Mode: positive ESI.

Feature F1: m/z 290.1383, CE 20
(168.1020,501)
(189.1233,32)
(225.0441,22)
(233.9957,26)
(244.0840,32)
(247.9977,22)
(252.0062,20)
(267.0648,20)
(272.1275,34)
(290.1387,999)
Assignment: Ion C16H20NO4+, likely [M+H]+ of C16H19NO4; structure open. Likely class: Benzene and substituted derivatives. Confidence 0.93.
Fragment ions: 168.1020 = C9H14NO2+; 290.1387 = precursor
Candidates for C16H19NO4 [M+H]+, with the chance of each: Benzoylecgonine, CN1C2CCC1C(C(=O)O)C(OC(=O)c1ccccc1)C2: 32%; Norcocaine, COC(=O)C1C2CCC(CC1OC(=O)c1ccccc1)N2: 16%; other: 52%

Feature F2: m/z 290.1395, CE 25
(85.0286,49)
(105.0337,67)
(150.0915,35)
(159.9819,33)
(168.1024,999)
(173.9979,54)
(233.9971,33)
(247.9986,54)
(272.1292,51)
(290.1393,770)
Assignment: Formula C16H19NO4, ion [M+H]+. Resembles Benzoylecgonine (CN1C2CCC1C(C(=O)O)C(OC(=O)c1ccccc1)C2) but not peak for peak; possibly an isomer. Compound class: Benzene and substituted derivatives.
Fragment ions: 105.0337 = C7H5O+; 150.0915 = C9H12NO+; 168.1024 = C9H14NO2+; 272.1292 = C16H18NO3+ (loss of H2O); 290.1393 = precursor

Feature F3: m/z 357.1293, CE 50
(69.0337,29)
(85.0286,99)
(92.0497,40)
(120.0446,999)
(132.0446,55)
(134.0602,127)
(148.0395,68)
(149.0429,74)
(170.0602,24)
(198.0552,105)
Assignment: Ion C15H21N2O8+, likely [M+H]+ of C15H20N2O8; structure open. Likely class: Carboxylic acids and derivatives. Confidence 0.94.
Fragment ions: 85.0286 = C4H5O2+; 92.0497 = C6H6N+; 120.0446 = C7H6NO+; 132.0446 = C8H6NO+; 134.0602 = C8H8NO+; 148.0395 = C8H6NO2+; 198.0552 = C12H8NO2+

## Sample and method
Source given for the study: Homo sapiens
Dataset: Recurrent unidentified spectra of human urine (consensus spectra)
